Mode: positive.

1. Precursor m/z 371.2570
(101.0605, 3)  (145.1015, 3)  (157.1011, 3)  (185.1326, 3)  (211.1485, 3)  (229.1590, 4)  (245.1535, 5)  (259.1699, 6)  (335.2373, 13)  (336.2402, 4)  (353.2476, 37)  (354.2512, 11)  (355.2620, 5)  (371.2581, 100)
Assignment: Ion formula C24H35O3+; adduct and structure open. Confidence 1.00. Retention 9.2 min.
Assigned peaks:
  101.0605: C5H9O2+
  145.1015: C11H13+
  157.1011: C12H13+
  185.1326: C14H17+ loss of C10H18O3
  211.1485: C16H19+ loss of C8H16O3
  229.1590: C16H21O+ loss of C8H14O2
  245.1535: C16H21O2+ loss of C8H14O
  259.1699: C17H23O2+ loss of C7H12O
  335.2373: C24H31O+ loss of 2 H2O
  353.2476: C24H33O2+ loss of H2O
  371.2581: precursor

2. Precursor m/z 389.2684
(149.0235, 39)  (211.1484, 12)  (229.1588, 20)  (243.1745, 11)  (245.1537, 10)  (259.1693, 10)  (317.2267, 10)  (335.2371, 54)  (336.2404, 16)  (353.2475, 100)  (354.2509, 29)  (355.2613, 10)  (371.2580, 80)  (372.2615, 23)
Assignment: Ion formula C24H37O4+; adduct and structure open. Confidence 1.00. Retention 9.1 min.
Assigned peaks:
  149.0235: C8H5O3+
  211.1484: C16H19+ loss of C8H18O4
  229.1588: C16H21O+ loss of C8H16O3
  243.1745: C17H23O+ loss of C7H14O3
  245.1537: C16H21O2+ loss of C8H16O2
  259.1693: C17H23O2+ loss of C7H14O2
  317.2267: C24H29+ loss of H8O4
  335.2371: C24H31O+ loss of 3 H2O
  353.2475: C24H33O2+ loss of 2 H2O
  371.2580: C24H35O3+ loss of H2O

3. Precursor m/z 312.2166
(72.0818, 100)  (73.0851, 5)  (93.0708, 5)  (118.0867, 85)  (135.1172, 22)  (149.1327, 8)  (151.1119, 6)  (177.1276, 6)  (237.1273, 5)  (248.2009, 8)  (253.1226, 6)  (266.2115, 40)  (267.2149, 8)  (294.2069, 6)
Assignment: Ion C17H30NO4+, likely [M+H]+ of C17H29NO4; structure open. Confidence 0.91. Retention 8.9 min.
Chance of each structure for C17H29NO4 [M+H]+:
  CCCCCC1C(=O)CCC1CC(=O)NC(C(=O)O)C(C)C (in silico) (0.19)
  other (0.81)
Assigned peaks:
  72.0818: C4H10N+
  93.0708: C7H9+
  118.0867: C5H12NO2+ loss of C12H18O2
  135.1172: C10H15+ loss of C7H15NO4
  149.1327: C11H17+ loss of C6H13NO4
  151.1119: C10H15O+ loss of C7H15NO3
  177.1276: C12H17O+ loss of C5H13NO3
  248.2009: C16H26NO+ loss of CH2O2 + H2O
  266.2115: C16H28NO2+ loss of CH2O2
  294.2069: C17H28NO3+ loss of H2O

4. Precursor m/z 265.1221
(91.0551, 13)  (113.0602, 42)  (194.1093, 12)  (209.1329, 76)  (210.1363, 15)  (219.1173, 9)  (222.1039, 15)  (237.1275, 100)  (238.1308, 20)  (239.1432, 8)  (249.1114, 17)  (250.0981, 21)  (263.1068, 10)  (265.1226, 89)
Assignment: Ion formula C18H17O2+; adduct and structure open. Confidence 0.98. Retention 8.8 min.
Assigned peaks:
  91.0551: C7H7+ loss of C11H10O2
  113.0602: C6H9O2+ loss of C12H8
  194.1093: C15H14+•
  209.1329: C16H17+ loss of C2O2
  219.1173: C17H15+ loss of CH2O2
  222.1039: C16H14O+•
  237.1275: C17H17O+ loss of CO
  265.1226: precursor

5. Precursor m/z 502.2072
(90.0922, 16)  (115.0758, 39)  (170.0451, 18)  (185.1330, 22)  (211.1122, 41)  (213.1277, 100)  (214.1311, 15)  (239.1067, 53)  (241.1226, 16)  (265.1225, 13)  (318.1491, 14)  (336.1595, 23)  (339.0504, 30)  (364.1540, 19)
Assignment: Ion C26H32NO9+, likely [M+H]+ of C26H31NO9; structure open. Confidence 0.93. Retention 9.0 min.
Assigned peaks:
  90.0922: C4H12NO+
  115.0758: C6H11O2+
  170.0451: C7H8NO4+
  185.1330: C14H17+
  211.1122: C15H15O+
  213.1277: C15H17O+
  239.1067: C16H15O2+
  241.1226: C16H17O2+
  265.1225: C18H17O2+
  318.1491: C21H20NO2+ loss of C5H12O7
  336.1595: C21H22NO3+ loss of C5H10O6
  364.1540: C19H24O7+•

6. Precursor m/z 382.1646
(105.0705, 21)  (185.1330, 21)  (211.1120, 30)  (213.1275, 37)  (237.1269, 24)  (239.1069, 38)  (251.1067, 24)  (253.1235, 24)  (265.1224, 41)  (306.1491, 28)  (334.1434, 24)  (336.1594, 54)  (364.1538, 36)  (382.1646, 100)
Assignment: Ion formula C22H24NO5+; adduct and structure open. Confidence 1.00. Retention 8.8 min.
Assigned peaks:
  105.0705: C8H9+
  185.1330: C14H17+ loss of C8H7NO5
  211.1120: C15H15O+ loss of C7H9NO4
  213.1275: C15H17O+ loss of C7H7NO4
  239.1069: C16H15O2+ loss of C6H9NO3
  251.1067: C17H15O2+ loss of C5H9NO3
  253.1235: C17H17O2+ loss of C5H7NO3
  265.1224: C18H17O2+ loss of C4H7NO3
  306.1491: C20H20NO2+ loss of C2H4O3
  336.1594: C21H22NO3+ loss of CH2O2
  382.1646: precursor

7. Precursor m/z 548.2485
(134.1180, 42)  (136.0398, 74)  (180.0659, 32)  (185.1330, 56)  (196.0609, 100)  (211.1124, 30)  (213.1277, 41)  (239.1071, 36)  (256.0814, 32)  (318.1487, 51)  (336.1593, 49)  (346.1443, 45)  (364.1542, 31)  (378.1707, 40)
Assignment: Ion C28H38NO10+, likely [M+H]+ of C28H37NO10; structure open. Confidence 0.92. Retention 9.0 min.
Assigned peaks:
  134.1180: C6H16NO2+
  136.0398: C7H6NO2+
  180.0659: C9H10NO3+
  185.1330: C14H17+
  196.0609: C9H10NO4+
  211.1124: C15H15O+
  213.1277: C15H17O+
  239.1071: C16H15O2+
  256.0814: C11H14NO6+
  318.1487: C18H22O5+•
  336.1593: C21H22NO3+
  364.1542: C19H24O7+•

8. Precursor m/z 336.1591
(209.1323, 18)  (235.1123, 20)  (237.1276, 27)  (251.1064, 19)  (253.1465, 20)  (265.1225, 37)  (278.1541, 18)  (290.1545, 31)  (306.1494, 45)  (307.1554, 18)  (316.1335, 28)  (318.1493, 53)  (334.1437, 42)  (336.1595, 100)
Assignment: Ion formula C21H22NO3+; adduct and structure open. Confidence 0.99. Retention 8.8 min.
Assigned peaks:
  209.1323: C16H17+ loss of C5H5NO3
  235.1123: C17H15O+ loss of C4H7NO2
  237.1276: C17H17O+ loss of C4H5NO2
  253.1465: C17H19NO+•
  265.1225: C18H17O2+ loss of C3H5NO
  278.1541: C19H20NO+ loss of C2H2O2
  290.1545: C20H20NO+ loss of CH2O2
  306.1494: C20H20NO2+ loss of CH2O
  318.1493: C21H20NO2+ loss of H2O
  336.1595: precursor

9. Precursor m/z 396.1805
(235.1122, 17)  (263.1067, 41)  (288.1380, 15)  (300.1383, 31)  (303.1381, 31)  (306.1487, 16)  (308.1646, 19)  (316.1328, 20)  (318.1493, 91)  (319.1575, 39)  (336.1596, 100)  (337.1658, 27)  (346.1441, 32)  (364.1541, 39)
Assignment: Ion formula C23H26NO5+; adduct and structure open. Confidence 0.98. Retention 8.9 min.
Assigned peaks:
  235.1122: C17H15O+ loss of C6H11NO4
  263.1067: C18H15O2+ loss of C5H11NO3
  300.1383: C21H18NO+ loss of C2H8O4
  303.1381: C21H19O2+ loss of C2H7NO3
  306.1487: C20H20NO2+ loss of C3H6O3
  308.1646: C20H22NO2+ loss of C3H4O3
  316.1328: C18H20O5+•
  318.1493: C21H20NO2+ loss of C2H6O3
  319.1575: C21H21NO2+•
  336.1596: C21H22NO3+ loss of C2H4O2
  346.1441: C22H20NO3+ loss of CH6O2

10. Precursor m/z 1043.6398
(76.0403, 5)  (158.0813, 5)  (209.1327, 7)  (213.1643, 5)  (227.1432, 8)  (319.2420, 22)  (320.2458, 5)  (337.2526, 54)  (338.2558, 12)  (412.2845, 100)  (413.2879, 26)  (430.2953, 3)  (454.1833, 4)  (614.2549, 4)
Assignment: No confident match or formula. Retention 9.2 min.

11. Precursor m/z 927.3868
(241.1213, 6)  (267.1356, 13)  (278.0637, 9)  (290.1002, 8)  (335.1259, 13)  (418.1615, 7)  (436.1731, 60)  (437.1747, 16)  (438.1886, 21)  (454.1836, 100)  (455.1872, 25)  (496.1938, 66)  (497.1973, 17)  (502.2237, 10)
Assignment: Not annotated. Retention 9.3 min.

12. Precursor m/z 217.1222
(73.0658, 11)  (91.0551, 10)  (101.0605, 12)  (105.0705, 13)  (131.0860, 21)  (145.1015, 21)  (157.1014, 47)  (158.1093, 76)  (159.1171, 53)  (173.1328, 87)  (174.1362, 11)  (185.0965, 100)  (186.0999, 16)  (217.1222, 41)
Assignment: Ion formula C14H17O2+; adduct and structure open. Confidence 1.00. Retention 8.9 min.
Assigned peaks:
  73.0658: C4H9O+ loss of C10H8O
  91.0551: C7H7+ loss of C7H10O2
  101.0605: C5H9O2+ loss of C9H8
  105.0705: C8H9+ loss of C6H8O2
  131.0860: C10H11+ loss of C4H6O2
  145.1015: C11H13+ loss of C3H4O2
  157.1014: C12H13+ loss of C2H4O2
  158.1093: C12H14+•
  159.1171: C12H15+ loss of C2H2O2
  173.1328: C13H17+ loss of CO2
  185.0965: C13H13O+ loss of CH4O
  217.1222: precursor

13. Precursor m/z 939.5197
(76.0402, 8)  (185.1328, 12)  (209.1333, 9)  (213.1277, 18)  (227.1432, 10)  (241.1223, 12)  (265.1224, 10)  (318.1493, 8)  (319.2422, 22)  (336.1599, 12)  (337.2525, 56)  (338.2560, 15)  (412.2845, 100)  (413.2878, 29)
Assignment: Unknown. Retention 9.2 min.

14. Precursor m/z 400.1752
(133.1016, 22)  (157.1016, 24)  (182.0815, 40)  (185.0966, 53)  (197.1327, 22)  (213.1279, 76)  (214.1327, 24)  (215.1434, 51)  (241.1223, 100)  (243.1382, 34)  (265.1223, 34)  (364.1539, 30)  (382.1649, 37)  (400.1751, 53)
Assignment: Ion formula C22H26NO6+; adduct and structure open. Confidence 0.99. Retention 8.8 min.
Assigned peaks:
  133.1016: C10H13+
  157.1016: C12H13+
  182.0815: C9H12NO3+
  185.0966: C13H13O+
  197.1327: C15H17+
  213.1279: C15H17O+ loss of C7H9NO5
  215.1434: C15H19O+ loss of C7H7NO5
  241.1223: C16H17O2+ loss of C6H9NO4
  243.1382: C16H19O2+ loss of C6H7NO4
  265.1223: C18H17O2+ loss of C4H9NO4
  382.1649: C22H24NO5+ loss of H2O
  400.1751: precursor

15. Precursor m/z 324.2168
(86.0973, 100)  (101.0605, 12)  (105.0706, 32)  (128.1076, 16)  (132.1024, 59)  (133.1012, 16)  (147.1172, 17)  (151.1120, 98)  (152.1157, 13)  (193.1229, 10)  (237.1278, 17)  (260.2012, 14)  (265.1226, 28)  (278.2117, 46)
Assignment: Tentative: JA-L-Ile (C18H29NO4, [M+H]+), CCC=CCC1C(=O)CCC1CC(=O)NC(C(=O)O)C(C)CC, or a close isomer. Retention 9.0 min.
Assigned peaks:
  86.0973: C5H12N+
  105.0706: C8H9+
  128.1076: C7H14NO+ loss of C11H16O3
  132.1024: C6H14NO2+ loss of C12H16O2
  133.1012: C10H13+ loss of C8H17NO4
  147.1172: C11H15+ loss of C7H15NO4
  151.1120: C10H15O+ loss of C8H15NO3
  193.1229: C12H17O2+ loss of C6H13NO2
  260.2012: C17H26NO+ loss of CH2O2 + H2O
  278.2117: C17H28NO2+ loss of CH2O2

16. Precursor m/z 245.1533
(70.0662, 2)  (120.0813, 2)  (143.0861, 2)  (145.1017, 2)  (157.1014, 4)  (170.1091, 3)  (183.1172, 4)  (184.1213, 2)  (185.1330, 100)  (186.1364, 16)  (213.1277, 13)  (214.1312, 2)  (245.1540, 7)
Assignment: Ion formula C16H21O2+; adduct and structure open. Confidence 1.00. Retention 8.8 min.
Assigned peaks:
  157.1014: C12H13+ loss of C4H8O2
  183.1172: C14H15+ loss of C2H6O2
  185.1330: C14H17+ loss of C2H4O2
  213.1277: C15H17O+ loss of CH4O
  245.1540: precursor

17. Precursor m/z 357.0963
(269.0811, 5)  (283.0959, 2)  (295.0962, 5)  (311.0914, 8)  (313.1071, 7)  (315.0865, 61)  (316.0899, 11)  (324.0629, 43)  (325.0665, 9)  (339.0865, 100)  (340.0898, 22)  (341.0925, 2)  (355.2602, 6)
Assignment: Ion C19H17O7+, likely [M+H]+ of C19H16O7; structure open. Confidence 0.95. Retention 9.1 min.
Assigned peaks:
  269.0811: C16H13O4+ loss of C3H4O3
  311.0914: C18H15O5+ loss of CH2O2
  313.1071: C18H17O5+ loss of CO2
  315.0865: C17H15O6+ loss of C2H2O
  324.0629: C18H12O6+•
  339.0865: C19H15O6+ loss of H2O

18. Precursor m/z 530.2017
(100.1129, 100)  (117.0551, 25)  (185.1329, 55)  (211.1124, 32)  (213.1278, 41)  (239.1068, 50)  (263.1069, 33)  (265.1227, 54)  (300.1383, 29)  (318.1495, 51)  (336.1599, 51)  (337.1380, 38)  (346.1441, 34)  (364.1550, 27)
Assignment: Ion formula C27H32NO10+; adduct and structure open. Confidence 0.96. Retention 8.9 min.
Assigned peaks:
  100.1129: C6H14N+
  117.0551: C5H9O3+
  185.1329: C14H17+
  211.1124: C15H15O+
  213.1278: C15H17O+
  239.1068: C16H15O2+
  263.1069: C18H15O2+
  265.1227: C18H17O2+
  300.1383: C21H18NO+
  318.1495: C21H20NO2+
  336.1599: C21H22NO3+ loss of C6H10O7
  346.1441: C22H20NO3+ loss of C5H12O7
  364.1550: C22H22NO4+ loss of C5H10O6

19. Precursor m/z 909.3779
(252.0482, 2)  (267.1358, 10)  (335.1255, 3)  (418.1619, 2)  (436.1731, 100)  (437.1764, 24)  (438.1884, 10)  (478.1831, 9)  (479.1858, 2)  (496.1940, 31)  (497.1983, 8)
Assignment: No confident match or formula. Retention 9.0 min.

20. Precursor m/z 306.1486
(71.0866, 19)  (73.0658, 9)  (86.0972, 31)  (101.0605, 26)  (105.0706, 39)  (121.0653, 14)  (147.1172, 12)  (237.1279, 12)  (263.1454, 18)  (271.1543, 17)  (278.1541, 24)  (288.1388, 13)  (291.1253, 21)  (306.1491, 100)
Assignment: Best ion formula, uncertain: C20H20NO2+. Possibly formed in the source. Confidence 0.57. Retention 8.8 min.
Assigned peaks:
  71.0866: C5H11+
  73.0658: C4H9O+
  86.0972: C5H12N+
  101.0605: C5H9O2+
  105.0706: C8H9+
  121.0653: C8H9O+ loss of C12H11NO
  147.1172: C11H15+ loss of C9H5NO2
  237.1279: C17H17O+ loss of C3H3NO
  278.1541: C19H20NO+ loss of CO
  288.1388: C20H18NO+ loss of H2O
  291.1253: C19H17NO2+•
  306.1491: precursor

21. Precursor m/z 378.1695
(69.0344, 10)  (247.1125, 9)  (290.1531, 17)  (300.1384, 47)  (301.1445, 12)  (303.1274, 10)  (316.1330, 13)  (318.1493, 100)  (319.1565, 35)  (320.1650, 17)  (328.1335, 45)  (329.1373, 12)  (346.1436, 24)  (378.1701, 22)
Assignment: Best ion formula, uncertain: C23H24NO4+. Confidence 0.59. Retention 8.9 min.
Assigned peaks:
  69.0344: C4H5O+
  247.1125: C18H15O+ loss of C5H9NO3
  300.1384: C21H18NO+ loss of C2H6O3
  303.1274: C20H17NO2+•
  316.1330: C21H18NO2+ loss of C2H6O2
  318.1493: C21H20NO2+ loss of C2H4O2
  319.1565: C21H21NO2+•
  320.1650: C21H22NO2+ loss of C2H2O2
  328.1335: C22H18NO2+ loss of CH6O2
  346.1436: C22H20NO3+ loss of CH4O
  378.1701: precursor

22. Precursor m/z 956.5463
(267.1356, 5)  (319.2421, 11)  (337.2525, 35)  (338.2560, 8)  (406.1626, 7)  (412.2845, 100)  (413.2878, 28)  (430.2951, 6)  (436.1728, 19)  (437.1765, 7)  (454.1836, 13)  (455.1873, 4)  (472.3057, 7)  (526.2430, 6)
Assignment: No annotation. Retention 9.2 min.

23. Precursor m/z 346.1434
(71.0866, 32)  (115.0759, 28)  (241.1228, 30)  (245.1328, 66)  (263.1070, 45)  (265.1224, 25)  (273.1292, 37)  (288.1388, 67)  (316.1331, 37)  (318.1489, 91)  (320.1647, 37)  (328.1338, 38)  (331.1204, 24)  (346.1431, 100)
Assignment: Ion formula C22H20NO3+; adduct and structure open. This ion alone may not settle the call. Confidence 0.94. Retention 8.9 min.
Assigned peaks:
  71.0866: C5H11+
  115.0759: C6H11O2+
  241.1228: C16H17O2+ loss of C6H3NO
  245.1328: C19H17+ loss of C3H3NO3
  263.1070: C18H15O2+ loss of C4H5NO
  265.1224: C18H17O2+ loss of C4H3NO
  273.1292: C20H17O+ loss of C2H3NO2
  288.1388: C20H18NO+ loss of C2H2O2
  316.1331: C21H18NO2+ loss of CH2O
  318.1489: C21H20NO2+ loss of CO
  328.1338: C22H18NO2+ loss of H2O
  331.1204: C21H17NO3+•
  346.1431: precursor

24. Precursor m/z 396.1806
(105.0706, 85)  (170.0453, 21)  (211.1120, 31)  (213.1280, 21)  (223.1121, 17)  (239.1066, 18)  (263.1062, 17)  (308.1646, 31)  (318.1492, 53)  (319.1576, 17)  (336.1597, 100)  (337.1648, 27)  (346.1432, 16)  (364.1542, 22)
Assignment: Ion formula C23H26NO5+; adduct and structure open. Confidence 0.99. Retention 8.7 min.
Assigned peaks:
  105.0706: C8H9+
  170.0453: C7H8NO4+
  211.1120: C15H15O+ loss of C8H11NO4
  213.1280: C15H17O+ loss of C8H9NO4
  223.1121: C16H15O+ loss of C7H11NO4
  239.1066: C16H15O2+ loss of C7H11NO3
  308.1646: C20H22NO2+ loss of C3H4O3
  318.1492: C21H20NO2+ loss of C2H6O3
  319.1576: C21H21NO2+•
  336.1597: C21H22NO3+ loss of C2H4O2
  364.1542: C22H22NO4+ loss of CH4O

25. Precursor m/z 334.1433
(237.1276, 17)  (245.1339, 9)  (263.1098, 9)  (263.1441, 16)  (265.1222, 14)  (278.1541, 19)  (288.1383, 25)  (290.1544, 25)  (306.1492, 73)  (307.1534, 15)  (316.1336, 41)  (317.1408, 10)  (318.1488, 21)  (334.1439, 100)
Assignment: Ion formula C21H20NO3+; adduct and structure open. Confidence 0.93. Retention 8.8 min.
Assigned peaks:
  237.1276: C17H17O+ loss of C4H3NO2
  245.1339: C19H17+ loss of C2H3NO3
  263.1441: C19H19O+ loss of C2HNO2
  265.1222: C18H17O2+ loss of C3H3NO
  278.1541: C19H20NO+ loss of C2O2
  288.1383: C20H18NO+ loss of CH2O2
  290.1544: C20H20NO+ loss of CO2
  306.1492: C20H20NO2+ loss of CO
  316.1336: C21H18NO2+ loss of H2O
  317.1408: C21H19NO2+•
  334.1439: precursor

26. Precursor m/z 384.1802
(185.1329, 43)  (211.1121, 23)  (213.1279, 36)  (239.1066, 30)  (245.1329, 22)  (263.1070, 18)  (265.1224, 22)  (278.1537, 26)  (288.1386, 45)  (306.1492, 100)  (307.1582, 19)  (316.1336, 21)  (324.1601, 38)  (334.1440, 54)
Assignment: Ion formula C22H26NO5+; adduct and structure open. Confidence 0.97. Retention 8.8 min.
Assigned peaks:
  185.1329: C14H17+ loss of C8H9NO5
  211.1121: C15H15O+ loss of C7H11NO4
  213.1279: C15H17O+ loss of C7H9NO4
  239.1066: C16H15O2+ loss of C6H11NO3
  245.1329: C19H17+ loss of C3H9NO5
  263.1070: C18H15O2+ loss of C4H11NO3
  265.1224: C18H17O2+ loss of C4H9NO3
  288.1386: C20H18NO+ loss of C2H8O4
  306.1492: C20H20NO2+ loss of C2H6O3
  307.1582: C20H21NO2+•
  316.1336: C21H18NO2+ loss of CH8O3
  324.1601: C20H22NO3+ loss of C2H4O2
  334.1440: C21H20NO3+ loss of CH6O2

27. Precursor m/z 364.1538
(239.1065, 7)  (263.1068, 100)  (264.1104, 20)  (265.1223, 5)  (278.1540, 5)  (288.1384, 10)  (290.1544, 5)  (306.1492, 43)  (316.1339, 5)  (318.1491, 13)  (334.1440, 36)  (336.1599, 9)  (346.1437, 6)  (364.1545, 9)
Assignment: Ion formula C22H22NO4+; adduct and structure open. Confidence 0.96. Retention 9.1 min.
Assigned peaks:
  239.1065: C16H15O2+ loss of C6H7NO2
  263.1068: C18H15O2+ loss of C4H7NO2
  265.1223: C18H17O2+ loss of C4H5NO2
  278.1540: C19H20NO+ loss of C3H2O3
  288.1384: C20H18NO+ loss of C2H4O3
  290.1544: C20H20NO+ loss of C2H2O3
  306.1492: C20H20NO2+ loss of C2H2O2
  316.1339: C21H18NO2+ loss of CH4O2
  318.1491: C21H20NO2+ loss of CH2O2
  334.1440: C21H20NO3+ loss of CH2O
  336.1599: C21H22NO3+ loss of CO
  346.1437: C22H20NO3+ loss of H2O
  364.1545: precursor

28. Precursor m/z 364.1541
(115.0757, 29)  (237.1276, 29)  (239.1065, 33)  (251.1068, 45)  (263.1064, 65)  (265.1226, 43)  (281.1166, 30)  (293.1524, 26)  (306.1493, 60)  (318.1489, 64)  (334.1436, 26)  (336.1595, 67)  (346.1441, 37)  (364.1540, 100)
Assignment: Ion formula C22H22NO4+; adduct and structure open. Confidence 0.96. Retention 8.7 min.
Assigned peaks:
  115.0757: C6H11O2+
  237.1276: C17H17O+ loss of C5H5NO3
  239.1065: C16H15O2+ loss of C6H7NO2
  251.1068: C17H15O2+ loss of C5H7NO2
  265.1226: C18H17O2+ loss of C4H5NO2
  306.1493: C20H20NO2+ loss of C2H2O2
  318.1489: C21H20NO2+ loss of CH2O2
  334.1436: C21H20NO3+ loss of CH2O
  336.1595: C21H22NO3+ loss of CO
  346.1441: C22H20NO3+ loss of H2O
  364.1540: precursor

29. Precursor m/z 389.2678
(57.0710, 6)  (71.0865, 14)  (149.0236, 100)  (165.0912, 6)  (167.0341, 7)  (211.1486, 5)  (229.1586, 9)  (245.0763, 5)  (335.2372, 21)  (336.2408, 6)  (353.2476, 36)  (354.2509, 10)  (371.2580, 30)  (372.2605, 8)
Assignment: Ion formula C24H37O4+; adduct and structure open. Confidence 1.00. Retention 9.3 min.
Assigned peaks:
  57.0710: C4H9+
  71.0865: C5H11+
  149.0236: C8H5O3+
  165.0912: C10H13O2+
  167.0341: C8H7O4+
  211.1486: C16H19+ loss of C8H18O4
  229.1586: C16H21O+ loss of C8H16O3
  335.2372: C24H31O+ loss of 3 H2O
  353.2476: C24H33O2+ loss of 2 H2O
  371.2580: C24H35O3+ loss of H2O

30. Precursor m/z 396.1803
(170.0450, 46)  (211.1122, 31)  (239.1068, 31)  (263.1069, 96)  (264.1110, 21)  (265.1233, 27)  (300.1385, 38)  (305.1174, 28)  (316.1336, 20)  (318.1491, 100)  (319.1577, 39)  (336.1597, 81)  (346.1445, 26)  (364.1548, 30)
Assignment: Ion formula C23H26NO5+; adduct and structure open. Confidence 0.98. Retention 9.1 min.
Assigned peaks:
  170.0450: C7H8NO4+
  211.1122: C15H15O+ loss of C8H11NO4
  239.1068: C16H15O2+ loss of C7H11NO3
  263.1069: C18H15O2+ loss of C5H11NO3
  265.1233: C18H17O2+ loss of C5H9NO3
  300.1385: C21H18NO+ loss of C2H8O4
  305.1174: C20H17O3+ loss of C3H9NO2
  316.1336: C21H18NO2+ loss of C2H8O3
  318.1491: C21H20NO2+ loss of C2H6O3
  319.1577: C21H21NO2+•
  336.1597: C21H22NO3+ loss of C2H4O2
  346.1445: C22H20NO3+ loss of CH6O2
  364.1548: C22H22NO4+ loss of CH4O

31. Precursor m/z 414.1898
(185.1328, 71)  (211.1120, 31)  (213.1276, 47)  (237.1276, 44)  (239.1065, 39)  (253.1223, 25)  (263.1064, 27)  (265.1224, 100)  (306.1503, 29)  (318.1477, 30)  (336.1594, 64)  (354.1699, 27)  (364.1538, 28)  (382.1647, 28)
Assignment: Ion formula C23H28NO6+; adduct and structure open. Confidence 1.00. Retention 9.2 min.
Chance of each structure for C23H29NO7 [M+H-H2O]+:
  Fusarin F, CC=C(C=C(C)C=C(C)C=CC=C(C)C(=O)C1(O)C(=O)NC2(CCO)OC21)C(=O)OC (0.10)
  other (0.90)
Assigned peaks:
  185.1328: C14H17+
  211.1120: C15H15O+
  213.1276: C15H17O+
  237.1276: C17H17O+ loss of C6H11NO5
  239.1065: C16H15O2+ loss of C7H13NO4
  253.1223: C17H17O2+ loss of C6H11NO4
  265.1224: C18H17O2+ loss of C5H11NO4
  306.1503: C20H20NO2+ loss of C3H8O4
  318.1477: C18H22O5+•
  336.1594: C21H22NO3+ loss of C2H6O3
  354.1699: C21H24NO4+ loss of C2H4O2
  382.1647: C22H24NO5+ loss of CH4O

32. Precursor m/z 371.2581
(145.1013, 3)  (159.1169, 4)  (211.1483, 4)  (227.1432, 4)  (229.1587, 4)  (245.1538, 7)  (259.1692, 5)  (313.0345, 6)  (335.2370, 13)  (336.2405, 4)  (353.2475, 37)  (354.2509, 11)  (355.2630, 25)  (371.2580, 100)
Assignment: Ion formula C24H35O3+; adduct and structure open. Likely class: Steroids and steroid derivatives. Possibly formed in the source. Confidence 1.00. Retention 9.1 min.
Assigned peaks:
  145.1013: C11H13+
  159.1169: C12H15+
  211.1483: C16H19+ loss of C8H16O3
  227.1432: C16H19O+ loss of C8H16O2
  229.1587: C16H21O+ loss of C8H14O2
  245.1538: C16H21O2+ loss of C8H14O
  259.1692: C17H23O2+ loss of C7H12O
  335.2370: C24H31O+ loss of 2 H2O
  353.2475: C24H33O2+ loss of H2O
  371.2580: precursor

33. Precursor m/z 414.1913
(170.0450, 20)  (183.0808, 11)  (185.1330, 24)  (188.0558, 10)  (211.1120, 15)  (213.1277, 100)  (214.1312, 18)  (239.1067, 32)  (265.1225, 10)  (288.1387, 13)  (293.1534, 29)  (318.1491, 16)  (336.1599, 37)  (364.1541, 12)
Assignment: Ion formula C23H28NO6+; adduct and structure open. Confidence 0.97. Retention 9.1 min.
Assigned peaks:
  170.0450: C7H8NO4+
  183.0808: C13H11O+
  185.1330: C14H17+
  188.0558: C7H10NO5+
  211.1120: C15H15O+
  213.1277: C15H17O+
  239.1067: C16H15O2+ loss of C7H13NO4
  265.1225: C18H17O2+ loss of C5H11NO4
  288.1387: C20H18NO+ loss of C3H10O5
  293.1534: C20H21O2+ loss of C3H7NO4
  318.1491: C21H20NO2+ loss of C2H8O4
  336.1599: C21H22NO3+ loss of C2H6O3
  364.1541: C22H22NO4+ loss of CH6O2

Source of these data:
Organism: Fusarium fujikuroi
Acquired on: Q Exactive
Material: culture extract
Medium: low-nitrogen ICI medium (6 mM NH4NO3)
Treatment: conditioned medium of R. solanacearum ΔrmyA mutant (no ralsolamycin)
Dataset: Fusarium
